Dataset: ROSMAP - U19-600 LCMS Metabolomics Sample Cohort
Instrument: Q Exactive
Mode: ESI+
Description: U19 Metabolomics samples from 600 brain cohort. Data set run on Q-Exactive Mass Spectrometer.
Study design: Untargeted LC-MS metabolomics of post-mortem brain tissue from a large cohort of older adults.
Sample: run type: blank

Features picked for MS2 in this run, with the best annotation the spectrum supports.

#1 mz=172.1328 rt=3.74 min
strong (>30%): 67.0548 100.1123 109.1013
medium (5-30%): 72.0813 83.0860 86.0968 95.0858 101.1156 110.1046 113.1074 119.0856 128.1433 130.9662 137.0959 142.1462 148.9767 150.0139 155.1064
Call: Ion formula C9H18NO2+; adduct and structure open.
Peak formulas, by exact mass: 155.1064 = C9H15O2+; 137.0959 = C9H13O+; 119.0856 = C9H11+; 109.1013 = C8H13+; 95.0858 = C7H11+; 83.0860 = C6H11+; 67.0548 = C5H7+

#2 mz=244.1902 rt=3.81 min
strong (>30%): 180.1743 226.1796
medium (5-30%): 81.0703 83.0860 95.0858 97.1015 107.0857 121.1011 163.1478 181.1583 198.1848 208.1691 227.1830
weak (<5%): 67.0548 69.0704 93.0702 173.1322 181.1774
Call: Likely formula C13H25NO3 ([M+H]+, ion C13H26NO3+).
Chance of each structure for C13H25NO3 [M+H]+: 13-amino-13-oxotridecanoic acid, NC(=O)CCCCCCCCCCCC(=O)O (in silico) (0.21); none of these (0.79)
Peak formulas, by exact mass: 226.1796 = C13H24NO2+; 208.1691 = C13H22NO+; 198.1848 = C12H24NO+; 181.1583 = C12H21O+; 180.1743 = C12H22N+; 173.1322 = C13H17+; 163.1478 = C12H19+; 121.1011 = C9H13+; 107.0857 = C8H11+; 97.1015 = C7H13+; 95.0858 = C7H11+; 93.0702 = C7H9+; 83.0860 = C6H11+; 81.0703 = C6H9+; 69.0704 = C5H9+; 67.0548 = C5H7+

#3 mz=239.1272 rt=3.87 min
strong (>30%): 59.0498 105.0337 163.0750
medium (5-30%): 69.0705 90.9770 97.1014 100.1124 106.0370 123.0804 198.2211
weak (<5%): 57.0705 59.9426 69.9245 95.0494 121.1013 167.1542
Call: Likely formula C13H18O4 ([M+H]+, ion C13H19O4+).
Chance of each structure for C13H18O4 [M+H]+: 1-(1-hydroxypropan-2-yloxy)propan-2-yl benzoate, CC(CO)OCC(C)OC(=O)c1ccccc1 (0.05); 3-(3-hydroxypropoxy)propyl benzoate, O=C(OCCCOCCCO)c1ccccc1 (0.04); 1-(2-hydroxypropoxy)propan-2-yl benzoate, CC(O)COCC(C)OC(=O)c1ccccc1 (0.03); none of these (0.88)
Peak formulas, by exact mass: 163.0750 = C10H11O2+; 123.0804 = C8H11O+; 121.1013 = C9H13+; 105.0337 = C7H5O+; 97.1014 = C7H13+; 95.0494 = C6H7O+; 69.0705 = C5H9+; 59.0498 = C3H7O+

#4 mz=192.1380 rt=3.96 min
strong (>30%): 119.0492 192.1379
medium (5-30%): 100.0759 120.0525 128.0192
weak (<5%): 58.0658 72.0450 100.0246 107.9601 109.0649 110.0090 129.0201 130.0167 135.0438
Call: Ion formula C12H18NO+; adduct and structure open.
Peak formulas, by exact mass: 192.1379 = precursor; 119.0492 = C8H7O+; 100.0759 = C5H10NO+

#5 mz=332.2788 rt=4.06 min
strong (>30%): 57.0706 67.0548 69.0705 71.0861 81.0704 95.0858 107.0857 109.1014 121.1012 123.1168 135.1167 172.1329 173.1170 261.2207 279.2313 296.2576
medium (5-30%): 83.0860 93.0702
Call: Ion formula C18H38NO4+; adduct and structure open.
Peak formulas, by exact mass: 279.2313 = C18H31O2+; 261.2207 = C18H29O+; 173.1170 = C9H17O3+; 172.1329 = C9H18NO2+; 135.1167 = C10H15+; 123.1168 = C9H15+; 121.1012 = C9H13+; 109.1014 = C8H13+; 107.0857 = C8H11+; 95.0858 = C7H11+; 93.0702 = C7H9+; 83.0860 = C6H11+; 81.0704 = C6H9+; 71.0861 = C5H11+; 69.0705 = C5H9+; 67.0548 = C5H7+; 57.0706 = C4H9+

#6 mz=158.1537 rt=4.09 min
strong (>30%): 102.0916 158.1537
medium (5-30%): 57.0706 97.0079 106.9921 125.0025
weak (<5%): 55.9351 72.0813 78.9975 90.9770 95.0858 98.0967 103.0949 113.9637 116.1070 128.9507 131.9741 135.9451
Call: Ion formula C9H20NO+; adduct and structure open.
Peak formulas, by exact mass: 158.1537 = precursor; 116.1070 = C6H14NO+; 102.0916 = C5H12NO+; 98.0967 = C6H12N+; 95.0858 = C7H11+; 72.0813 = C4H10N+; 57.0706 = C4H9+

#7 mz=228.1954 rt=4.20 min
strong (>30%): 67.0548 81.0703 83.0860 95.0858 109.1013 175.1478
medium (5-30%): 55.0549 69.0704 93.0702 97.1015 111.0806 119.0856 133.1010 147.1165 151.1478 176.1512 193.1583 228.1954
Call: Ion formula C13H26NO2+; adduct and structure open. Likely class: Fatty Acyls.
Peak formulas, by exact mass: 228.1954 = precursor; 193.1583 = C13H21O+; 175.1478 = C13H19+; 151.1478 = C11H19+; 147.1165 = C11H15+; 133.1010 = C10H13+; 119.0856 = C9H11+; 111.0806 = C7H11O+; 109.1013 = C8H13+; 97.1015 = C7H13+; 95.0858 = C7H11+; 93.0702 = C7H9+; 83.0860 = C6H11+; 81.0703 = C6H9+; 69.0704 = C5H9+; 67.0548 = C5H7+; 55.0549 = C4H7+

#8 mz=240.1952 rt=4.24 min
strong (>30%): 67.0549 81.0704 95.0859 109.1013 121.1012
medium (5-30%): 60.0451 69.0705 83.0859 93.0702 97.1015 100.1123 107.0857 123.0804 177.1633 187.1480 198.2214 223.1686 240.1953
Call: Ion formula C14H26NO2+; adduct and structure open.
Peak formulas, by exact mass: 240.1953 = precursor; 223.1686 = C14H23O2+; 187.1480 = C14H19+; 177.1633 = C13H21+; 123.0804 = C8H11O+; 121.1012 = C9H13+; 109.1013 = C8H13+; 107.0857 = C8H11+; 97.1015 = C7H13+; 95.0859 = C7H11+; 93.0702 = C7H9+; 83.0859 = C6H11+; 81.0704 = C6H9+; 69.0705 = C5H9+; 67.0549 = C5H7+

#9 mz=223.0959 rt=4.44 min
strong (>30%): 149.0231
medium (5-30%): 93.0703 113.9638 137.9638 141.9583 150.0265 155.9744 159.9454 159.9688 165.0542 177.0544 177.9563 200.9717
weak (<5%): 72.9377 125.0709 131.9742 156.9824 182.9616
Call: [M+H]+ of C12H14O4: Diethyl phthalate, CCOC(=O)c1ccccc1C(=O)OCC. Likely class: Benzene and substituted derivatives.
Chance of each structure for C12H14O4 [M+H]+: Diethyl phthalate, CCOC(=O)c1ccccc1C(=O)OCC (0.94); none of these (0.06)
Peak formulas, by exact mass: 177.0544 = C10H9O3+; 165.0542 = C9H9O3+; 149.0231 = C8H5O3+; 93.0703 = C7H9+

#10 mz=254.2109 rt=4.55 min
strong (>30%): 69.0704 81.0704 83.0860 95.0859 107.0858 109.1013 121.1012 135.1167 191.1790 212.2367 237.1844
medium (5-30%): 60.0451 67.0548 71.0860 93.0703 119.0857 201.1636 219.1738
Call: Likely formula C15H24O2 ([M+NH4]+, ion C15H28NO2+).
Peak formulas, by exact mass: 237.1844 = C15H25O2+; 219.1738 = C15H23O+; 201.1636 = C15H21+; 191.1790 = C14H23+; 135.1167 = C10H15+; 121.1012 = C9H13+; 119.0857 = C9H11+; 109.1013 = C8H13+; 107.0858 = C8H11+; 95.0859 = C7H11+; 93.0703 = C7H9+; 83.0860 = C6H11+; 81.0704 = C6H9+; 71.0860 = C5H11+; 69.0704 = C5H9+; 67.0548 = C5H7+

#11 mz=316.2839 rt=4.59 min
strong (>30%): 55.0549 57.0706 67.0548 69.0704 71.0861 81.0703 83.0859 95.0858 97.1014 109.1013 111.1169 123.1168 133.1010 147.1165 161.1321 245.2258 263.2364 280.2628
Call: Ion formula C18H38NO3+; adduct and structure open.
Peak formulas, by exact mass: 263.2364 = C18H31O+; 245.2258 = C18H29+; 161.1321 = C12H17+; 147.1165 = C11H15+; 133.1010 = C10H13+; 123.1168 = C9H15+; 111.1169 = C8H15+; 109.1013 = C8H13+; 97.1014 = C7H13+; 95.0858 = C7H11+; 83.0859 = C6H11+; 81.0703 = C6H9+; 71.0861 = C5H11+; 69.0704 = C5H9+; 67.0548 = C5H7+; 57.0706 = C4H9+; 55.0549 = C4H7+

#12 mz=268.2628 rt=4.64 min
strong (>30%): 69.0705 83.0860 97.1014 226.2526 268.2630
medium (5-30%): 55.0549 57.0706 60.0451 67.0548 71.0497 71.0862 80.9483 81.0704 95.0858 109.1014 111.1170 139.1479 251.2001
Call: Ion formula C17H34NO+; adduct and structure open.
Chance of each structure for C17H33NO [M+H]+: N-[(E)-pentadec-2-enyl]acetamide, CCCCCCCCCCCCC=CCNC(C)=O (0.10); none of these (0.90)
Peak formulas, by exact mass: 268.2630 = precursor; 226.2526 = C15H32N+; 139.1479 = C10H19+; 111.1170 = C8H15+; 109.1014 = C8H13+; 97.1014 = C7H13+; 95.0858 = C7H11+; 83.0860 = C6H11+; 81.0704 = C6H9+; 71.0862 = C5H11+; 71.0497 = C4H7O+; 69.0705 = C5H9+; 67.0548 = C5H7+; 60.0451 = C2H6NO+; 57.0706 = C4H9+; 55.0549 = C4H7+

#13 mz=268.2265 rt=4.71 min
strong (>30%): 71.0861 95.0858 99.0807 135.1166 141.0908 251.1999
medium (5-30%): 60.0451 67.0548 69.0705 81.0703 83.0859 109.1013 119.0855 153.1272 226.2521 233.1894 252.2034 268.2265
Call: Ion formula C16H30NO2+; adduct and structure open.
Peak formulas, by exact mass: 268.2265 = precursor; 251.1999 = C16H27O2+; 233.1894 = C16H25O+; 153.1272 = C10H17O+; 141.0908 = C8H13O2+; 135.1166 = C10H15+; 119.0855 = C9H11+; 109.1013 = C8H13+; 99.0807 = C6H11O+; 95.0858 = C7H11+; 83.0859 = C6H11+; 81.0703 = C6H9+; 71.0861 = C5H11+; 69.0705 = C5H9+; 67.0548 = C5H7+; 60.0451 = C2H6NO+

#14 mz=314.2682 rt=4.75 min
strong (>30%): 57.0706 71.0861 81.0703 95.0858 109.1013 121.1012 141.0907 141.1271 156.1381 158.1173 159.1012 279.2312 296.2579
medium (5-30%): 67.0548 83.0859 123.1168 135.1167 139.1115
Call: Ion formula C18H36NO3+; adduct and structure open.
Peak formulas, by exact mass: 296.2579 = C18H34NO2+; 279.2312 = C18H31O2+; 159.1012 = C8H15O3+; 158.1173 = C8H16NO2+; 156.1381 = C9H18NO+; 141.1271 = C9H17O+; 141.0907 = C8H13O2+; 139.1115 = C9H15O+; 135.1167 = C10H15+; 123.1168 = C9H15+; 121.1012 = C9H13+; 109.1013 = C8H13+; 95.0858 = C7H11+; 83.0859 = C6H11+; 81.0703 = C6H9+; 71.0861 = C5H11+; 67.0548 = C5H7+; 57.0706 = C4H9+

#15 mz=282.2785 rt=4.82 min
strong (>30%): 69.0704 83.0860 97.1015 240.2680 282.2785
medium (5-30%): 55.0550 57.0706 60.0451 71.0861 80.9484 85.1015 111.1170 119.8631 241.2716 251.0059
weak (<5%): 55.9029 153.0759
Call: Ion formula C18H36NO+; adduct and structure open.
Chance of each structure: N-[(E)-hexadec-2-enyl]acetamide, CCCCCCCCCCCCCC=CCNC(C)=O as [M+H]+ (0.27); N-[(2S,3R)-3-hydroxyhexadecan-2-yl]acetamide, CCCCCCCCCCCCCC(O)C(C)NC(C)=O as [M+H-H2O]+ (0.08); none of these (0.65)
Peak formulas, by exact mass: 282.2785 = precursor; 240.2680 = C16H34N+; 111.1170 = C8H15+; 97.1015 = C7H13+; 85.1015 = C6H13+; 83.0860 = C6H11+; 71.0861 = C5H11+; 69.0704 = C5H9+; 60.0451 = C2H6NO+; 57.0706 = C4H9+; 55.0550 = C4H7+

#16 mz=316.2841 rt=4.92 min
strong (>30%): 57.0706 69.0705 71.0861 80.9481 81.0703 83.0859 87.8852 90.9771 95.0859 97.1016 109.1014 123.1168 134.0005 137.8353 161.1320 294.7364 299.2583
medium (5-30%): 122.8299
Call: Ion formula C18H38NO3+; adduct and structure open. Likely class: Fatty Acyls.
Chance of each structure for C18H34O3 [M+NH4]+: 9-Oxooctadecanoic acid, CCCCCCCCCC(=O)CCCCCCCC(=O)O (0.07); 10-Oxooctadecanoic acid, CCCCCCCCC(=O)CCCCCCCCC(=O)O (0.05); 8-oxo-octadecanoic acid, CCCCCCCCCCC(=O)CCCCCCC(=O)O (0.03); none of these (0.85)
Peak formulas, by exact mass: 299.2583 = C18H35O3+; 161.1320 = C12H17+; 123.1168 = C9H15+; 109.1014 = C8H13+; 97.1016 = C7H13+; 95.0859 = C7H11+; 83.0859 = C6H11+; 81.0703 = C6H9+; 71.0861 = C5H11+; 69.0705 = C5H9+; 57.0706 = C4H9+

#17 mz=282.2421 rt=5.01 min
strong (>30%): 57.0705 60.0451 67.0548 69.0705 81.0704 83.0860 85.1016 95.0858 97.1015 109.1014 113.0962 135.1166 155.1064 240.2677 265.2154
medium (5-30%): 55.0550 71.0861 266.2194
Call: Ion formula C17H32NO2+; adduct and structure open.
Peak formulas, by exact mass: 155.1064 = C9H15O2+; 135.1166 = C10H15+; 113.0962 = C7H13O+; 109.1014 = C8H13+; 97.1015 = C7H13+; 95.0858 = C7H11+; 85.1016 = C6H13+; 83.0860 = C6H11+; 81.0704 = C6H9+; 71.0861 = C5H11+; 69.0705 = C5H9+; 67.0548 = C5H7+; 60.0451 = C2H6NO+; 57.0705 = C4H9+; 55.0550 = C4H7+

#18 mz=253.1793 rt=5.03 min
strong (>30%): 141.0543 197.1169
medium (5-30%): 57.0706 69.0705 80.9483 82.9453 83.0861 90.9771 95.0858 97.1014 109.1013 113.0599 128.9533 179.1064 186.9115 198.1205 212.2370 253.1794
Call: Likely formula C15H24O3 ([M+H]+, ion C15H25O3+).
Peak formulas, by exact mass: 253.1794 = precursor; 197.1169 = C11H17O3+; 179.1064 = C11H15O2+; 141.0543 = C7H9O3+; 113.0599 = C6H9O2+; 109.1013 = C8H13+; 97.1014 = C7H13+; 95.0858 = C7H11+; 83.0861 = C6H11+; 69.0705 = C5H9+; 57.0706 = C4H9+

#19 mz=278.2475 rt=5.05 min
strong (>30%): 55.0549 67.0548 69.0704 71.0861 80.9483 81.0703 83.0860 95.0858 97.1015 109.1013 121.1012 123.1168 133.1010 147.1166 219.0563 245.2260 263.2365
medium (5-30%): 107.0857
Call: Ion formula C18H32NO+; adduct and structure open.
Peak formulas, by exact mass: 147.1166 = C11H15+; 133.1010 = C10H13+; 123.1168 = C9H15+; 121.1012 = C9H13+; 109.1013 = C8H13+; 107.0857 = C8H11+; 97.1015 = C7H13+; 95.0858 = C7H11+; 83.0860 = C6H11+; 81.0703 = C6H9+; 71.0861 = C5H11+; 69.0704 = C5H9+; 67.0548 = C5H7+; 55.0549 = C4H7+

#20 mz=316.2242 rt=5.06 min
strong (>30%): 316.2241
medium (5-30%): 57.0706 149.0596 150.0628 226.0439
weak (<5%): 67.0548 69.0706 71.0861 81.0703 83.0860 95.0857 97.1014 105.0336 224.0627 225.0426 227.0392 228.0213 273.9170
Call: Ion formula C18H31NNaO2+; adduct and structure open. This ion alone may not settle the call.
Peak formulas, by exact mass: 316.2241 = precursor; 149.0596 = C9H9O2+; 105.0336 = C7H5O+; 97.1014 = C7H13+; 95.0857 = C7H11+; 83.0860 = C6H11+; 81.0703 = C6H9+; 71.0861 = C5H11+; 69.0706 = C5H9+; 67.0548 = C5H7+; 57.0706 = C4H9+

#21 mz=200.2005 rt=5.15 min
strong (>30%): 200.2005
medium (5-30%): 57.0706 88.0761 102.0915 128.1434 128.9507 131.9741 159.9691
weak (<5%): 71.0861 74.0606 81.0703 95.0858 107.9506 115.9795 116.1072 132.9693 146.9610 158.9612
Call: Likely formula C12H25NO ([M+H]+, ion C12H26NO+).
Peak formulas, by exact mass: 200.2005 = precursor; 128.1434 = C8H18N+; 116.1072 = C6H14NO+; 102.0915 = C5H12NO+; 95.0858 = C7H11+; 88.0761 = C4H10NO+; 81.0703 = C6H9+; 74.0606 = C3H8NO+; 71.0861 = C5H11+; 57.0706 = C4H9+

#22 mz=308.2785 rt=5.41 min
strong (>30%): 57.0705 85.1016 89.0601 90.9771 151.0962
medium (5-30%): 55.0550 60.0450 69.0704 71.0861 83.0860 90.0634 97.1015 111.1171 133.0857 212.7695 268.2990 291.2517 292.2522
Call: Likely formula C16H34O4 ([M+NH4]+, ion C16H38NO4+). Likely class: Organooxygen compounds.
Chance of each structure for C16H34O4 [M+NH4]+: 2-[2-(2-decoxyethoxy)ethoxy]ethanol, CCCCCCCCCCOCCOCCOCCO (0.49); 2-[2-[2-(8-methylnonoxy)ethoxy]ethoxy]ethanol, CC(C)CCCCCCCOCCOCCOCCO (0.14); 2-[2-[2-(3-methylnonoxy)ethoxy]ethoxy]ethanol, CCCCCCC(C)CCOCCOCCOCCO (0.06); 2-[2-[2-(7-methylnonoxy)ethoxy]ethoxy]ethanol, CCC(C)CCCCCCOCCOCCOCCO (0.04); none of these (0.27)
Peak formulas, by exact mass: 151.0962 = C6H15O4+; 111.1171 = C8H15+; 97.1015 = C7H13+; 85.1016 = C6H13+; 83.0860 = C6H11+; 71.0861 = C5H11+; 69.0704 = C5H9+; 57.0705 = C4H9+; 55.0550 = C4H7+

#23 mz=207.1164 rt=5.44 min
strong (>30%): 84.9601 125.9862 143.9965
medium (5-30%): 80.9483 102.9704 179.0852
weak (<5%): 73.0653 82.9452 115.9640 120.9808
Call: Unassigned.

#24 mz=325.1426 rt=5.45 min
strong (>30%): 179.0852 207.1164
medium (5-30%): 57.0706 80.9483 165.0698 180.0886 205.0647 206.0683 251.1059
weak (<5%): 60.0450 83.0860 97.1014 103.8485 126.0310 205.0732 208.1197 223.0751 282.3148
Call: Likely formula C20H20O4 ([M+H]+, ion C20H21O4+).
Chance of each structure for C20H20O4 [M+H]+: ethyl 9-(2-ethoxy-2-oxoethyl)fluorene-9-carboxylate, CCOC(=O)CC1(C(=O)OCC)c2ccccc2-c2ccccc21 (0.30); CCOC(=O)C1(C(=O)OCC)Cc2ccccc2-c2ccccc21 (in silico) (0.08); diethyl 2-(9H-fluoren-9-yl)propanedioate, CCOC(=O)C(C(=O)OCC)C1c2ccccc2-c2ccccc21 (0.07); none of these (0.55)
Peak formulas, by exact mass: 207.1164 = C16H15+; 205.0647 = C15H9O+; 179.0852 = C14H11+; 165.0698 = C13H9+; 83.0860 = C6H11+; 57.0706 = C4H9+

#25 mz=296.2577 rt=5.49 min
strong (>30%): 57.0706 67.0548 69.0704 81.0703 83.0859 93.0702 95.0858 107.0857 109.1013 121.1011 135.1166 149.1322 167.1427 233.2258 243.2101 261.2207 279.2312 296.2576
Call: Ion formula C18H34NO2+; adduct and structure open.
Peak formulas, by exact mass: 296.2576 = precursor; 261.2207 = C18H29O+; 243.2101 = C18H27+; 233.2258 = C17H29+; 167.1427 = C11H19O+; 149.1322 = C11H17+; 135.1166 = C10H15+; 121.1011 = C9H13+; 109.1013 = C8H13+; 107.0857 = C8H11+; 95.0858 = C7H11+; 93.0702 = C7H9+; 83.0859 = C6H11+; 81.0703 = C6H9+; 69.0704 = C5H9+; 67.0548 = C5H7+; 57.0706 = C4H9+

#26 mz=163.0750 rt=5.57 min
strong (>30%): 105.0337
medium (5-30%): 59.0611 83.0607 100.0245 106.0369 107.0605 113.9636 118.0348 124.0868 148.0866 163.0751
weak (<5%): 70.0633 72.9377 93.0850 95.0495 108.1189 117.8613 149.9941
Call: Ion formula C10H11O2+; adduct and structure open.
Chance of each structure: Benzoylacetone, CC(=O)CC(=O)c1ccccc1 as [M+H]+ (0.41); Allyl benzoate, C=CCOC(=O)c1ccccc1 as [M+H]+ (0.06); 3-hydroxypropyl benzoate, O=C(OCCCO)c1ccccc1 as [M+H-H2O]+ (0.03); none of these (0.50)
Peak formulas, by exact mass: 163.0751 = precursor; 105.0337 = C7H5O+

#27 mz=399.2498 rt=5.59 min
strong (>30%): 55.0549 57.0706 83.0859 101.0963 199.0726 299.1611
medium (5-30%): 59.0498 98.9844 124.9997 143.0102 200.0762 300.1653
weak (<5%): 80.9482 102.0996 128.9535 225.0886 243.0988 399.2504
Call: [M+H]+ of C18H39O7P: Tri(butoxyethyl)phosphate, CCCCOCCOP(=O)(OCCOCCCC)OCCOCCCC.
Chance of each structure for C18H39O7P [M+H]+: Tri(butoxyethyl)phosphate, CCCCOCCOP(=O)(OCCOCCCC)OCCOCCCC (0.97); none of these (0.03)
Peak formulas, by exact mass: 399.2504 = precursor; 199.0726 = C6H16O5P+; 143.0102 = C2H8O5P+; 124.9997 = C2H6O4P+; 101.0963 = C6H13O+ (piece *CCOCCCC); 98.9844 = H4O4P+; 83.0859 = C6H11+; 59.0498 = C3H7O+; 57.0706 = C4H9+ (piece *CCCC); 55.0549 = C4H7+

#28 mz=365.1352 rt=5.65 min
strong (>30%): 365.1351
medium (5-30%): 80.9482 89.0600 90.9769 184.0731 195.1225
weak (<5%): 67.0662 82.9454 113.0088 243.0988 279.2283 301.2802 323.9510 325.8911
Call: Unknown.

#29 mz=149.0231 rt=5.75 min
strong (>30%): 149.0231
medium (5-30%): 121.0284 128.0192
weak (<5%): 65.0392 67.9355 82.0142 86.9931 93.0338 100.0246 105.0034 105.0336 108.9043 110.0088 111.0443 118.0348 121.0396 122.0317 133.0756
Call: Ion formula C8H5O3+; adduct and structure open. Possibly formed in the source.
Peak formulas, by exact mass: 149.0231 = precursor; 121.0284 = C7H5O2+; 105.0336 = C7H5O+; 93.0338 = C6H5O+; 65.0392 = C5H5+
